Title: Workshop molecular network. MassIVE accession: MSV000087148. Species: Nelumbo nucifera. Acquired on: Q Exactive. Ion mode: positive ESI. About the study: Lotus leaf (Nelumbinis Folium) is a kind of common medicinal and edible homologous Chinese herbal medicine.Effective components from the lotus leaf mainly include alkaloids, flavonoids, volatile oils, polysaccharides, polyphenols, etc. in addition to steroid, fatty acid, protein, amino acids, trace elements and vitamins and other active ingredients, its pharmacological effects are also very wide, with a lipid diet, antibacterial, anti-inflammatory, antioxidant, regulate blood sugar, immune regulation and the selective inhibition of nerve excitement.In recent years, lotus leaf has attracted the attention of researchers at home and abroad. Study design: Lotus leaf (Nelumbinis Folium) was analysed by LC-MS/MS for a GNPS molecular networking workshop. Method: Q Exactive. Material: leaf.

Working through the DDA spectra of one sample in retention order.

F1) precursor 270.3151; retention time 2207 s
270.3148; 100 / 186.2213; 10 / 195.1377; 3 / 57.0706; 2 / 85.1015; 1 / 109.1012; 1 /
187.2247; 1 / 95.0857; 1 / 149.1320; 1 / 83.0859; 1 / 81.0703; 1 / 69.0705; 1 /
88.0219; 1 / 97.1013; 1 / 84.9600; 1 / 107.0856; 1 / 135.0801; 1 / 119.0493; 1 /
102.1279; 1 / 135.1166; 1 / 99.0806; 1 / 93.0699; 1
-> Ion formula C18H40N+; adduct and structure open. Class: Organonitrogen compounds. Estimated probability 0.95.
Peak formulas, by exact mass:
57.0706 C4H9+
69.0705 C5H9+
83.0859 C6H11+
85.1015 C6H13+
97.1013 C7H13+
102.1279 C6H16N+
186.2213 C12H28N+ (loss of C6H12)
270.3148 C18H40N+ precursor

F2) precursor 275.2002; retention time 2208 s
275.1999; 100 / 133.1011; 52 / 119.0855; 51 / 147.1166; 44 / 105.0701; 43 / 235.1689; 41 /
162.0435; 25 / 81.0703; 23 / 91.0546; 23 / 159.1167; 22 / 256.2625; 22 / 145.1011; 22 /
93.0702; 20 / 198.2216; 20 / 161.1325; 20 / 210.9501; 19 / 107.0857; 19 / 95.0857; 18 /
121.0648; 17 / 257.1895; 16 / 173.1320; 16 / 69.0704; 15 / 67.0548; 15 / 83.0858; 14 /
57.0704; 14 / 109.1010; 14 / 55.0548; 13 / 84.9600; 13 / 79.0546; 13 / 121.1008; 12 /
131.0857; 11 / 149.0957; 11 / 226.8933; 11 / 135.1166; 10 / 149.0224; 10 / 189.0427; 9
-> Ion formula C18H27O2+; adduct and structure open. Class: Fatty Acyls. Estimated probability 1.00.
Peak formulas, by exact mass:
55.0548 C4H7+
57.0704 C4H9+
67.0548 C5H7+
69.0704 C5H9+
79.0546 C6H7+
81.0703 C6H9+
83.0858 C6H11+
91.0546 C7H7+
93.0702 C7H9+
95.0857 C7H11+
105.0701 C8H9+
107.0857 C8H11+
109.1010 C8H13+
119.0855 C9H11+
121.0648 C8H9O+
121.1008 C9H13+
131.0857 C10H11+
133.1011 C10H13+
135.1166 C10H15+
145.1011 C11H13+
147.1166 C11H15+
149.0957 C10H13O+
159.1167 C12H15+
161.1325 C12H17+
173.1320 C13H17+
235.1689 C15H23O2+ (loss of C3H4)
257.1895 C18H25O+ (loss of H2O)
275.1999 C18H27O2+ precursor

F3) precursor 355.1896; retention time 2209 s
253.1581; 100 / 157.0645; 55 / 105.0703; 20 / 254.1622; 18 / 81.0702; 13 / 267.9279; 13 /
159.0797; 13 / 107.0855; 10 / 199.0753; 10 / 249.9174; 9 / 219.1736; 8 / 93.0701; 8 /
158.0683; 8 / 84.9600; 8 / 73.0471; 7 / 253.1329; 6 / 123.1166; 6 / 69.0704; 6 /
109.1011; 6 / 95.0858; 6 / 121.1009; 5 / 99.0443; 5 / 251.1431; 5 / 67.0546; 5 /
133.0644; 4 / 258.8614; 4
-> C22H27O4+; most likely C22H26O4 as [M+H]+. No structure assigned. Class: Steroids and steroid derivatives. Estimated probability 0.94.
Peak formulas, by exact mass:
67.0546 C5H7+
69.0704 C5H9+
81.0702 C6H9+
93.0701 C7H9+
95.0858 C7H11+
99.0443 C5H7O2+
105.0703 C8H9+
107.0855 C8H11+
109.1011 C8H13+
121.1009 C9H13+
123.1166 C9H15+
133.0644 C9H9O+
157.0645 C11H9O+
159.0797 C11H11O+
199.0753 C13H11O2+
251.1431 C18H19O+
253.1581 C18H21O+
Chance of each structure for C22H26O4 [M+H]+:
CC(=O)Oc1ccc2c(c1)CCC1C2=CCC2(C)C(OC(C)=O)CCC12: 0.22
none of these: 0.78

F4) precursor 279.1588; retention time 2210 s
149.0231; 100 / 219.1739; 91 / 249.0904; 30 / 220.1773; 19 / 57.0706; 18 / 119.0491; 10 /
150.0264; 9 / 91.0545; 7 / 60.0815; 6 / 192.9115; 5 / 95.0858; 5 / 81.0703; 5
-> C16H23O4+; most likely C16H22O4 as [M+H]+. No structure assigned. Class: Benzene and substituted derivatives. Estimated probability 0.94.
Peak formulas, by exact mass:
57.0706 C4H9+
81.0703 C6H9+
91.0545 C7H7+
95.0858 C7H11+
119.0491 C8H7O+
149.0231 C8H5O3+
Chance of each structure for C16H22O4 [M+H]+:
Dibutyl phthalate, CCCCOC(=O)c1ccccc1C(=O)OCCCC: 0.18
Diisobutyl phthalate, CC(C)COC(=O)c1ccccc1C(=O)OCC(C)C: 0.06
MEHP, CCCCC(CC)COC(=O)c1ccccc1C(=O)O: 0.03
none of these: 0.73

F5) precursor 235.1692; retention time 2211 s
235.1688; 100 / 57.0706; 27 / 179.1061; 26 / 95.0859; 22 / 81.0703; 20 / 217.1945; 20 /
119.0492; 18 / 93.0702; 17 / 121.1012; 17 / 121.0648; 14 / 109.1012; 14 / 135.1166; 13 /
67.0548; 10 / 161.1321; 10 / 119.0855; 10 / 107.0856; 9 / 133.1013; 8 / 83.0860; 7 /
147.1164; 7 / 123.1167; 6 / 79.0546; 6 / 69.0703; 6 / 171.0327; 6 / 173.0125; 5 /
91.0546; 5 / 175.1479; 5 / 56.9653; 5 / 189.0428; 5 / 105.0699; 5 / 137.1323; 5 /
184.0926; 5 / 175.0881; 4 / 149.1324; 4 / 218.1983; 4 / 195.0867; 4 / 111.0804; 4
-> C15H23O2+; most likely C15H22O2 as [M+H]+. No structure assigned. Estimated probability 0.94.
Peak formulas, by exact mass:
57.0706 C4H9+
67.0548 C5H7+
69.0703 C5H9+
79.0546 C6H7+
81.0703 C6H9+
83.0860 C6H11+
91.0546 C7H7+
93.0702 C7H9+
95.0859 C7H11+
105.0699 C8H9+
107.0856 C8H11+
109.1012 C8H13+
111.0804 C7H11O+
119.0492 C8H7O+
119.0855 C9H11+
121.0648 C8H9O+
121.1012 C9H13+
123.1167 C9H15+
133.1013 C10H13+
135.1166 C10H15+
137.1323 C10H17+ (loss of C5H6O2)
147.1164 C11H15+ (loss of C4H8O2)
149.1324 C11H17+ (loss of C4H6O2)
161.1321 C12H17+ (loss of C3H6O2)
175.1479 C13H19+ (loss of C2H4O2)
179.1061 C11H15O2+ (loss of C4H8)
235.1688 C15H23O2+ precursor
Chance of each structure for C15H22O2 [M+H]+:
3,5-Ditert-butyl-4-hydroxybenzaldehyde, CC(C)(C)c1cc(C=O)cc(C(C)(C)C)c1O: 0.21
3,5-Di-tert-butylsalicylaldehyde, CC(C)(C)c1cc(C=O)c(O)c(C(C)(C)C)c1: 0.13
3,5-Di-tert-butylbenzoic acid, CC(C)(C)c1cc(C(=O)O)cc(C(C)(C)C)c1: 0.04
none of these: 0.62
